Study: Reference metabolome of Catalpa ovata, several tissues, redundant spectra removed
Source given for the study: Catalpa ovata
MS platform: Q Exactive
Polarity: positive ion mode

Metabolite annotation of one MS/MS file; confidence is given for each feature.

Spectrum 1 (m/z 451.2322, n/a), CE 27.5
(69.0342 72) (C4H5O+)
(81.0704 75) (C6H9+)
(85.0290 37) (C4H5O2+)
(91.0546 34) (C7H7+)
(93.0703 58) (C7H9+)
(95.0859 74) (C7H11+)
(105.0702 77) (C8H9+)
(107.0857 69) (C8H11+)
(109.1015 37) (C8H13+)
(119.0856 61) (C9H11+)
(121.1013 36) (C9H13+)
(131.0855 36) (C10H11+)
(133.1010 41) (C10H13+)
(145.1010 65) (C11H13+)
(147.1168 48) (C11H15+)
(149.1323 29) (C11H17+)
(157.1009 31) (C12H13+)
(159.1168 48) (C12H15+)
(161.1323 29) (C12H17+)
(201.1636 86) (C15H21+)
(203.1792 100) (C15H23+)
(433.2217 33) (C24H33O7+)
What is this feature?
Ion formula C24H35O8+; adduct and structure open. Class: Prenol lipids. Estimated probability 0.94.

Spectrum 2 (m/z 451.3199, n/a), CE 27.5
(67.0549 34) (C5H7+)
(81.0704 49) (C6H9+)
(93.0703 57) (C7H9+)
(95.0496 35)
(95.0858 77) (C7H11+)
(105.0701 71) (C8H9+)
(107.0857 96) (C8H11+)
(109.1013 39) (C8H13+)
(119.0856 100) (C9H11+)
(121.1012 46) (C9H13+)
(131.0856 39) (C10H11+)
(133.1011 51) (C10H13+)
(145.1010 61) (C11H13+)
(147.1166 42) (C11H15+)
(157.1012 38) (C12H13+)
(159.1167 48) (C12H15+)
(173.1323 37) (C13H17+)
(187.1480 44) (C14H19+)
(199.1479 43) (C15H19+)
(201.1637 52)
(405.3154 72) (C29H41O+)
(451.3203 77) (C30H43O3+ (precursor))
Best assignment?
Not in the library, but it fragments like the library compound (CC1(C(=O)O)CCC2(C)CCC3(C)C(=C2C1)CC(=O)C1C2(C)CCC(=O)C(C)(C)C2CCC13C) offset by -18.0106 = -H2O. That gives C30H43O3+. Likely change: water lost: an anhydro form, or an in-source dehydration ion of the same compound. The scaffold is a hypothesis.

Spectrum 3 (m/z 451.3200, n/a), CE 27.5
(81.0704 57) (C6H9+)
(91.0546 38) (C7H7+)
(93.0703 56) (C7H9+)
(95.0859 70) (C7H11+)
(105.0702 73) (C8H9+)
(107.0858 86) (C8H11+)
(109.1014 36) (C8H13+)
(119.0856 98) (C9H11+)
(121.1013 45) (C9H13+)
(131.0855 39) (C10H11+)
(133.1010 54) (C10H13+)
(145.1009 66) (C11H13+)
(147.1166 44) (C11H15+)
(157.1010 45) (C12H13+)
(159.1169 57) (C12H15+)
(173.1324 41) (C13H17+)
(187.1480 47) (C14H19+)
(199.1479 41) (C15H19+)
(201.1634 70) (C15H21+)
(213.1633 36)
(405.3147 77) (C29H41O+)
(451.3200 100) (C30H43O3+ (precursor))
Best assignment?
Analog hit: enoxolone | CC1(C(=O)O)CCC2(C)CCC3(C)C(=CC(=O)C4C5(C)CCC(O)C(C)(C)C5CCC43C)C2C1 | [M+H-H2O]+ | delta -2.0157 | -H2. Ion formula C30H43O3+. Treat the relationship as a lead only.

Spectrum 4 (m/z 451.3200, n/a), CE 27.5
(81.0704 39) (C6H9+)
(93.0704 35) (C7H9+)
(95.0859 47) (C7H11+)
(105.0701 56) (C8H9+)
(107.0858 60) (C8H11+)
(109.1013 25) (C8H13+)
(119.0857 72) (C9H11+)
(121.1013 27) (C9H13+)
(131.0854 36) (C10H11+)
(133.1011 57) (C10H13+)
(145.1010 61) (C11H13+)
(147.1166 42) (C11H15+)
(159.1168 41) (C12H15+)
(161.1327 29) (C12H17+)
(173.1327 30) (C13H17+)
(175.1479 30) (C13H19+)
(187.1481 43) (C14H19+)
(199.1480 26) (C15H19+)
(201.1636 100) (C15H21+)
(203.1791 34) (C15H23+)
(405.3152 43) (C29H41O+)
(451.3203 79) (C30H43O3+ (precursor))
Annotation?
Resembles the [M+H]+ spectrum of 3-Hydroxy-11-ursen-28,13-olide (CC1CCC23CCC4(C)C5(C)CCC6C(C)(C)C(O)CCC6(C)C5C=CC4(OC2=O)C3C1C, m/z 455.3520); the precursor differs by -H4. Ion C30H43O3+, neutral C30H42O3. Likely change: four fewer hydrogens (two more double bonds or rings). The scaffold is a hypothesis.

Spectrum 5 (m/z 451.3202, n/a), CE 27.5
(81.0705 69) (C6H9+)
(93.0703 63) (C7H9+)
(95.0860 85) (C7H11+)
(105.0702 76) (C8H9+)
(107.0858 99) (C8H11+)
(109.1015 48) (C8H13+)
(119.0857 100) (C9H11+)
(121.1013 49) (C9H13+)
(131.0856 38) (C10H11+)
(133.1011 60) (C10H13+)
(145.1011 69) (C11H13+)
(147.1166 40) (C11H15+)
(157.1011 38) (C12H13+)
(159.1167 61) (C12H15+)
(171.1167 38) (C13H15+)
(173.1325 42) (C13H17+)
(187.1480 47) (C14H19+)
(199.1480 46) (C15H19+)
(201.1636 60) (C15H21+)
(213.1635 39)
(405.3151 77) (C29H41O+)
(451.3206 87) (C30H43O3+ (precursor))
What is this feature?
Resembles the [M+H-H2O]+ spectrum of enoxolone (CC1(C(=O)O)CCC2(C)CCC3(C)C(=CC(=O)C4C5(C)CCC(O)C(C)(C)C5CCC43C)C2C1, m/z 453.3363); the precursor differs by -H2. That gives C30H43O3+. The link is tentative.

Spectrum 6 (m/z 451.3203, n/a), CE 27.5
(81.0705 54) (C6H9+)
(91.0547 36) (C7H7+)
(93.0704 54) (C7H9+)
(95.0860 68) (C7H11+)
(105.0701 75) (C8H9+)
(107.0858 72) (C8H11+)
(109.1015 42) (C8H13+)
(119.0857 100) (C9H11+)
(121.1013 59) (C9H13+)
(131.0856 38) (C10H11+)
(133.1012 61) (C10H13+)
(145.1010 73) (C11H13+)
(157.1010 33) (C12H13+)
(159.1167 51) (C12H15+)
(173.1324 42) (C13H17+)
(187.1480 51) (C14H19+)
(199.1481 46) (C15H19+)
(201.1636 46)
(205.1585 31)
(213.1636 42)
(405.3145 74) (C29H41O+)
(451.3209 66) (C30H43O3+ (precursor))
Identity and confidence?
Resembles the [M+H]+ spectrum of a known compound (CC1(C(=O)O)CCC2(C)CCC3(C)C(=C2C1)CC(=O)C1C2(C)CCC(=O)C(C)(C)C2CCC13C, m/z 469.3312); the precursor differs by -H2O. That gives C30H43O3+. Suggests water lost: an anhydro form, or an in-source dehydration ion of the same compound. Treat the relationship as a lead only.

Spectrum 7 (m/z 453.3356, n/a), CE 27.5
(81.0705 28) (C6H9+)
(93.0703 32) (C7H9+)
(95.0859 54) (C7H11+)
(105.0701 34) (C8H9+)
(107.0857 47) (C8H11+)
(109.1014 30) (C8H13+)
(119.0857 52) (C9H11+)
(121.1013 34) (C9H13+)
(131.0854 18) (C10H11+)
(133.1011 38) (C10H13+)
(135.1167 27) (C10H15+)
(145.1010 35) (C11H13+)
(147.1165 27) (C11H15+)
(159.1167 31) (C12H15+)
(161.1325 24) (C12H17+)
(175.1478 21) (C13H19+)
(187.1480 33) (C14H19+)
(189.1636 19) (C14H21+)
(201.1637 38) (C15H21+)
(407.3301 52) (C29H43O+)
(435.3257 42) (C30H43O2+)
(453.3361 100) (C30H45O3+ (precursor))
Annotation?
Ion formula C30H45O3+; adduct and structure open. Class: Prenol lipids. Estimated probability 1.00.

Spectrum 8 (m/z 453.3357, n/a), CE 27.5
(79.0548 17) (C6H7+)
(81.0704 22) (C6H9+)
(93.0704 23) (C7H9+)
(95.0859 54) (C7H11+)
(105.0702 25) (C8H9+)
(107.0857 62) (C8H11+)
(109.1014 22) (C8H13+)
(119.0856 35) (C9H11+)
(121.1013 30) (C9H13+)
(133.1011 28) (C10H13+)
(135.0802 37) (C9H11O+)
(147.1170 20) (C11H15+)
(149.1324 23) (C11H17+)
(175.1477 27) (C13H19+)
(187.1481 18) (C14H19+)
(189.1632 21) (C14H21+)
(203.1427 27) (C14H19O+)
(203.1792 36) (C15H23+)
(221.1533 100) (C14H21O2+)
(407.3303 25) (C29H43O+)
(425.3413 36) (C29H45O2+)
(453.3369 34) (C30H45O3+ (precursor))
Identity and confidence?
Ion formula C30H45O3+; adduct and structure open. Estimated probability 1.00.

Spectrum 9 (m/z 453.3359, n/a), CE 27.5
(67.0549 52) (C5H7+)
(81.0705 76) (C6H9+)
(83.0497 39)
(93.0704 68) (C7H9+)
(95.0860 91) (C7H11+)
(105.0701 85) (C8H9+)
(107.0858 83) (C8H11+)
(109.1015 66) (C8H13+)
(119.0856 100) (C9H11+)
(121.1013 57) (C9H13+)
(131.0855 38) (C10H11+)
(133.1011 66) (C10H13+)
(135.1168 36) (C10H15+)
(145.1012 57) (C11H13+)
(147.1166 49) (C11H15+)
(159.1167 62) (C12H15+)
(161.1328 39) (C12H17+)
(173.1325 37) (C13H17+)
(189.1638 51) (C14H21+)
(201.1636 49) (C15H21+)
(407.3329 38)
(453.3427 79)
What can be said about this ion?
Level 2: enoxolone | C30H46O4 | [M+H-H2O]+ | CC1(C(=O)O)CCC2(C)CCC3(C)C(=CC(=O)C4C5(C)CCC(O)C(C)(C)C5CCC43C)C2C1 A positional isomer or stereoisomer could give the same spectrum. Belongs to Lipids and lipid-like molecules > Prenol lipids.

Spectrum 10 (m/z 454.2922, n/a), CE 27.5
(55.0550 2)
(57.0343 5) (C3H5O+)
(57.0707 25) (C4H9+)
(62.0608 26) (C2H8NO+)
(67.0549 6) (C5H7+)
(69.0705 3)
(71.0862 16) (C5H11+)
(81.0705 8) (C6H9+)
(83.0862 5) (C6H11+)
(85.1017 7) (C6H13+)
(95.0860 9) (C7H11+)
(97.1015 3)
(98.9847 6) (H4O4P+)
(107.0857 2)
(109.1017 4) (C8H13+)
(119.0856 3)
(155.0105 6) (C3H8O5P+)
(216.0636 2)
(282.2783 15)
(313.2733 100) (C19H37O3+)
(314.2782 2)
(393.2396 5) (C19H38O6P+)
Identity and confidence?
Level 3: LPE 16:0 | C21H44NO7P | [M+H]+.

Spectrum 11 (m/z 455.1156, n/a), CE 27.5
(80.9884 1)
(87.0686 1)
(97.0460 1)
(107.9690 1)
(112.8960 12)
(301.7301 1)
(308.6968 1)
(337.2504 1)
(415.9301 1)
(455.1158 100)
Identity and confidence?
Unassigned.

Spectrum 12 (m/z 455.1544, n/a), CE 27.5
(57.0344 4)
(69.0342 4) (C4H5O+)
(71.0499 24) (C4H7O+)
(81.0705 5) (C6H9+)
(83.0498 4)
(85.0290 30) (C4H5O2+)
(91.0547 11) (C7H7+)
(93.0704 5) (C7H9+)
(95.0860 4) (C7H11+)
(105.0702 5) (C8H9+)
(107.0496 3)
(107.0857 5) (C8H11+)
(119.0493 20) (C8H7O+)
(119.0857 6) (C9H11+)
(121.1011 3)
(129.0548 7) (C6H9O3+)
(131.0854 4)
(133.1012 4) (C10H13+)
(145.1011 5) (C11H13+)
(147.0439 100) (C9H7O2+)
(159.1170 4) (C12H15+)
(309.0970 4)
Best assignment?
Ion formula C21H27O11+; adduct and structure open. Estimated probability 1.00.

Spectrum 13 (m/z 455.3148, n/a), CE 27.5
(67.0549 34) (C5H7+)
(81.0704 49) (C6H9+)
(93.0703 40) (C7H9+)
(95.0858 54) (C7H11+)
(105.0700 55) (C8H9+)
(107.0857 68) (C8H11+)
(109.1013 56) (C8H13+)
(119.0856 95) (C9H11+)
(121.1012 45) (C9H13+)
(131.0853 40) (C10H11+)
(133.1010 51) (C10H13+)
(145.1009 50) (C11H13+)
(147.1165 38) (C11H15+)
(159.1166 39) (C12H15+)
(161.1323 44) (C12H17+)
(173.1323 43) (C13H17+)
(187.1478 49) (C14H19+)
(201.1637 33) (C15H21+)
(391.2993 51) (C28H39O+)
(409.3095 83) (C28H41O2+)
(437.3049 40) (C29H41O3+)
(455.3152 100) (C29H43O4+ (precursor))
Which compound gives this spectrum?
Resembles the [M+H-H2O]+ spectrum of Asiatic Acid (CC1CCC2(C(=O)O)CCC3(C)C(=CCC4C5(C)CC(O)C(O)C(C)(CO)C5CCC43C)C2C1C, m/z 471.3469); the precursor differs by -CH4. That gives C29H43O4+. The link is tentative.

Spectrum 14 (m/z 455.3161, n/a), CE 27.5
(81.0704 33) (C6H9+)
(91.0547 28) (C7H7+)
(93.0703 43) (C7H9+)
(95.0859 58) (C7H11+)
(105.0701 60) (C8H9+)
(107.0857 55) (C8H11+)
(119.0856 100) (C9H11+)
(121.1012 32) (C9H13+)
(131.0856 44) (C10H11+)
(133.1011 44) (C10H13+)
(145.1010 60) (C11H13+)
(147.1167 45) (C11H15+)
(159.1165 39) (C12H15+)
(161.1322 30) (C12H17+)
(173.1324 44) (C13H17+)
(185.1323 28) (C14H17+)
(187.1478 58) (C14H19+)
(199.1481 28) (C15H19+)
(201.1635 37) (C15H21+)
(391.2996 37) (C28H39O+)
(409.3097 45) (C28H41O2+)
(455.3145 54) (C29H43O4+ (precursor))
Which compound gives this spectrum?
Level 3: related to the [M+H-H2O]+ ion of Asiatic Acid, CC1CCC2(C(=O)O)CCC3(C)C(=CCC4C5(C)CC(O)C(O)C(C)(CO)C5CCC43C)C2C1C, with -CH4 (-16.0313 Da). Ion formula C29H43O4+. The formula is firmer than the structure.

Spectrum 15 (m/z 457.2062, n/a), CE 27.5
(55.0550 11) (C4H7+)
(67.0550 16) (C5H7+)
(69.0342 17) (C4H5O+)
(79.0547 19) (C6H7+)
(81.0340 13) (C5H5O+)
(81.0705 31) (C6H9+)
(91.0546 19) (C7H7+)
(93.0704 30) (C7H9+)
(95.0859 26) (C7H11+)
(105.0701 28) (C8H9+)
(107.0858 40) (C8H11+)
(109.1013 15) (C8H13+)
(119.0856 23) (C9H11+)
(121.1014 29) (C9H13+)
(131.0853 16) (C10H11+)
(133.1011 100) (C10H13+)
(135.0807 14) (C9H11O+)
(137.0960 52) (C9H13O+)
(145.1013 16) (C11H13+)
(147.1169 19) (C11H15+)
(159.1167 13) (C12H15+)
(191.1428 52) (C13H19O+)
Which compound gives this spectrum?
Likely formula C22H32O10 ([M+H]+, ion C22H33O10+). Estimated probability 0.94.
Chance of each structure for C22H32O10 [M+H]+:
  21% CC1=CC(=O)CC(C)(C)C1C=CC(C)OC1OC(COC(=O)CC(=O)O)C(O)C(O)C1O (in silico)
  79% none of these

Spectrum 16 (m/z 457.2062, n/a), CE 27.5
(69.0342 14) (C4H5O+)
(81.0340 13) (C5H5O+)
(81.0704 16) (C6H9+)
(85.0289 18) (C4H5O2+)
(93.0703 13) (C7H9+)
(95.0859 12) (C7H11+)
(105.0701 14) (C8H9+)
(107.0857 20) (C8H11+)
(109.0286 8) (C6H5O2+)
(109.1013 9) (C8H13+)
(119.0856 13) (C9H11+)
(121.1013 19) (C9H13+)
(127.0389 13) (C6H7O3+)
(131.0851 8) (C10H11+)
(133.1010 10) (C10H13+)
(137.0959 12) (C9H13O+)
(147.1165 10) (C11H15+)
(149.0959 9) (C10H13O+)
(151.1116 44) (C10H15O+)
(165.1272 35) (C11H17O+)
(191.1426 10) (C13H19O+)
(209.1533 100) (C13H21O2+)
Which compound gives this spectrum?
Likely formula C22H32O10 ([M+H]+, ion C22H33O10+). Estimated probability 0.90.
Chance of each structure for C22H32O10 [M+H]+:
  15% CC1=CC(=O)CC(C)(C)C1C=CC(C)OC1OC(COC(=O)CC(=O)O)C(O)C(O)C1O (in silico)
  85% none of these

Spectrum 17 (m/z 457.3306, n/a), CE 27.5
(79.0548 40) (C6H7+)
(81.0704 42) (C6H9+)
(91.0546 44) (C7H7+)
(93.0703 75) (C7H9+)
(95.0860 51) (C7H11+)
(99.0809 34)
(105.0701 67) (C8H9+)
(107.0857 87) (C8H11+)
(119.0857 100) (C9H11+)
(121.1012 44) (C9H13+)
(131.0854 56) (C10H11+)
(133.1012 55) (C10H13+)
(143.0854 34) (C11H11+)
(145.1009 54) (C11H13+)
(147.1167 66) (C11H15+)
(157.1010 42) (C12H13+)
(159.1165 53) (C12H15+)
(173.1322 47) (C13H17+)
(187.1477 36) (C14H19+)
(191.1427 38) (C13H19O+)
(199.1481 36) (C15H19+)
(457.3315 45) (C29H45O4+ (precursor))
Annotation?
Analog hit: 9-acetyl-17-hydroxy-10,14-dimethyl-20-oxahexacyclo[11.9.0.0<2,10>.0<4,9>.0<14, 19>.0<19,21>]docosane | CC(=O)C12CCCCC1CC1C3CC4OC45CC(O)CCC5(C)C3CCC12C | [M+H-H2O]+ | delta +88.0524 | +C4H8O2. Ion formula C29H45O4+. The formula is firmer than the structure.

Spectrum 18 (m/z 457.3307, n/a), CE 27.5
(81.0705 48) (C6H9+)
(91.0548 38) (C7H7+)
(93.0704 53) (C7H9+)
(95.0860 49) (C7H11+)
(105.0702 95) (C8H9+)
(107.0858 69) (C8H11+)
(109.1015 55) (C8H13+)
(119.0856 92) (C9H11+)
(121.1013 61) (C9H13+)
(131.0855 61) (C10H11+)
(133.1012 74) (C10H13+)
(145.1010 69) (C11H13+)
(147.1167 34) (C11H15+)
(149.0594 45)
(159.1169 29) (C12H15+)
(173.1322 50) (C13H17+)
(175.1480 30) (C13H19+)
(187.1479 80) (C14H19+)
(205.1586 82) (C14H21O+)
(219.1379 80)
(223.1690 87)
(457.3308 100) (C29H45O4+ (precursor))
Annotation?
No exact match. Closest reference: Asiatic Acid, CC1CCC2(C(=O)O)CCC3(C)C(=CCC4C5(C)CC(O)C(O)C(C)(CO)C5CCC43C)C2C1C ([M+H-H2O]+ 471.3469), shifted by -14.0157 (-CH2). That gives C29H45O4+. The scaffold is a hypothesis.

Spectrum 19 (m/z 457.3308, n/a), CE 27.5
(79.0548 10) (C6H7+)
(81.0704 15) (C6H9+)
(85.0654 9) (C5H9O+)
(91.0546 10) (C7H7+)
(93.0703 14) (C7H9+)
(95.0860 13) (C7H11+)
(99.0808 95) (C6H11O+)
(105.0702 16) (C8H9+)
(107.0858 21) (C8H11+)
(109.1014 11) (C8H13+)
(119.0857 22) (C9H11+)
(121.1014 17) (C9H13+)
(127.0754 56) (C7H11O2+)
(131.0855 11) (C10H11+)
(133.1012 15) (C10H13+)
(135.1167 9) (C10H15+)
(145.1013 13) (C11H13+)
(147.1168 9) (C11H15+)
(159.1169 12) (C12H15+)
(385.2730 10) (C25H37O3+)
(439.3215 10) (C29H43O3+)
(457.3324 100) (C29H45O4+ (precursor))
What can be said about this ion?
Ion formula C29H45O4+; adduct and structure open. Estimated probability 0.99.

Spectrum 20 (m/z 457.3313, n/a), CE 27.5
(67.0549 49) (C5H7+)
(79.0548 49) (C6H7+)
(81.0705 70) (C6H9+)
(91.0547 50) (C7H7+)
(93.0703 83) (C7H9+)
(95.0859 68) (C7H11+)
(99.0808 40) (C6H11O+)
(105.0702 78) (C8H9+)
(107.0857 100) (C8H11+)
(109.1014 31) (C8H13+)
(119.0857 100) (C9H11+)
(121.1013 48) (C9H13+)
(131.0855 56) (C10H11+)
(133.1012 53) (C10H13+)
(142.0321 56)
(145.1010 58) (C11H13+)
(147.1166 61) (C11H15+)
(157.1011 45) (C12H13+)
(159.1167 51) (C12H15+)
(171.1167 31) (C13H15+)
(173.1323 42) (C13H17+)
(457.3300 70) (C29H45O4+ (precursor))
Identity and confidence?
Ion formula C29H45O4+; adduct and structure open. Estimated probability 0.99.

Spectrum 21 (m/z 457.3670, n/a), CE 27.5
(67.0549 18) (C5H7+)
(81.0704 35) (C6H9+)
(93.0703 25) (C7H9+)
(95.0860 67) (C7H11+)
(105.0702 26) (C8H9+)
(107.0857 48) (C8H11+)
(109.1013 42) (C8H13+)
(119.0857 34) (C9H11+)
(121.1015 38) (C9H13+)
(133.1011 25) (C10H13+)
(135.1167 25) (C10H15+)
(147.1166 18) (C11H15+)
(149.1321 22) (C11H17+)
(161.1328 18) (C12H17+)
(163.1478 42) (C12H19+)
(177.1633 24) (C13H21+)
(189.1638 36) (C14H21+)
(191.1798 33) (C14H23+)
(203.1795 41) (C15H23+)
(411.3616 100) (C29H47O+)
(439.3611 23)
(457.3693 15) (C30H49O3+ (precursor))
What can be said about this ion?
Likely formula C30H48O3 ([M+H]+, ion C30H49O3+). Class: Prenol lipids. Estimated probability 0.93.
Chance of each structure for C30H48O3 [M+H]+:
  14% Ursolic acid, CC1CCC2(C(=O)O)CCC3(C)C(=CCC4C5(C)CCC(O)C(C)(C)C5CCC43C)C2C1C
  11% CC(C)C1CCC2(C(=O)O)CCC3(C)C(CCC4C5(C)CCC(=O)C(C)(C)C5CCC43C)C12
  8% Oleanolic acid, CC1(C)CCC2(C(=O)O)CCC3(C)C(=CCC4C5(C)CCC(O)C(C)(C)C5CCC43C)C2C1
  4% Bacosine, C=C(C)C1CCC2(C)CCC3(C(=O)O)C(CCC4C5(C)CCC(O)C(C)(C)C5CCC43C)C12
  4% 28-oxoallobetulin, CC1(C)CCC23CCC4(C)C(CCC5C6(C)CCC(O)C(C)(C)C6CCC54C)C2C1OC3=O
  59% none of these

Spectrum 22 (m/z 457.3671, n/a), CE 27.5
(67.0550 25) (C5H7+)
(69.0706 24) (C5H9+)
(81.0705 58) (C6H9+)
(93.0703 41) (C7H9+)
(95.0860 100) (C7H11+)
(105.0703 39) (C8H9+)
(107.0858 63) (C8H11+)
(109.1014 49) (C8H13+)
(119.0856 59) (C9H11+)
(121.1013 53) (C9H13+)
(123.1169 29) (C9H15+)
(133.1011 50) (C10H13+)
(135.1168 36) (C10H15+)
(145.1010 24) (C11H13+)
(147.1167 34) (C11H15+)
(159.1166 28) (C12H15+)
(163.1479 23) (C12H19+)
(189.1636 54) (C14H21+)
(191.1791 42) (C14H23+)
(203.1792 43) (C15H23+)
(411.3629 31) (C29H47O+)
(439.3086 24)
What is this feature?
Likely formula C30H48O3 ([M+H]+, ion C30H49O3+). Class: Prenol lipids. Estimated probability 0.92.

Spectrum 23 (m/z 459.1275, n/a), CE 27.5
(69.0342 3)
(79.0549 3)
(81.0340 3)
(85.0290 3)
(89.0390 9) (C7H5+)
(97.0288 8) (C5H5O2+)
(107.0493 8) (C7H7O+)
(117.0335 10) (C8H5O+)
(123.0441 23) (C7H7O2+)
(127.0389 3)
(135.0439 27) (C8H7O2+)
(145.0283 13) (C9H5O2+)
(147.0438 4)
(149.0594 3)
(161.0596 4)
(163.0387 100) (C9H7O3+)
(165.0545 3)
(197.0595 3)
(201.0542 3)
(215.0700 3)
(231.0650 5) (C13H11O4+)
(459.1273 4) (C23H23O10+ (precursor))
What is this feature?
Ion formula C23H23O10+; adduct and structure open. Class: Cinnamic acids and derivatives. Estimated probability 0.98.

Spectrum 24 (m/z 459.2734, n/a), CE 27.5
(55.0550 27) (C4H7+)
(67.0549 33) (C5H7+)
(79.0548 35) (C6H7+)
(81.0340 100) (C5H5O+)
(81.0704 28) (C6H9+)
(83.0860 27) (C6H11+)
(91.0546 35) (C7H7+)
(93.0703 20) (C7H9+)
(95.0495 34) (C6H7O+)
(95.0859 17) (C7H11+)
(105.0701 28) (C8H9+)
(107.0494 17) (C7H7O+)
(119.0856 20) (C9H11+)
(129.0698 18) (C10H9+)
(131.0854 20) (C10H11+)
(145.0645 29) (C10H9O+)
(193.1221 58) (C12H17O2+)
(273.1478 17) (C17H21O3+)
(349.2159 17) (C24H29O2+)
(367.2265 41) (C24H31O3+)
(385.2368 35) (C24H33O4+)
(459.2736 96) (C27H39O6+ (precursor))
Which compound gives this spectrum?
Ion formula C27H39O6+; adduct and structure open. Estimated probability 0.96.

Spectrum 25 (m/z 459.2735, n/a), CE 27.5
(55.0550 28) (C4H7+)
(67.0550 39) (C5H7+)
(79.0548 45) (C6H7+)
(81.0341 80) (C5H5O+)
(81.0705 35) (C6H9+)
(83.0861 25) (C6H11+)
(91.0547 48) (C7H7+)
(93.0703 23) (C7H9+)
(95.0496 29) (C6H7O+)
(105.0702 32) (C8H9+)
(107.0493 18) (C7H7O+)
(107.0858 16) (C8H11+)
(119.0857 19) (C9H11+)
(129.0698 21) (C10H9+)
(131.0856 18) (C10H11+)
(133.1012 15) (C10H13+)
(145.0647 20) (C10H9O+)
(147.1167 17) (C11H15+)
(193.1222 45) (C12H17O2+)
(367.2263 37) (C24H31O3+)
(385.2369 40) (C24H33O4+)
(459.2737 100) (C27H39O6+ (precursor))
What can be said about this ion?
Ion formula C27H39O6+; adduct and structure open. Estimated probability 0.96.
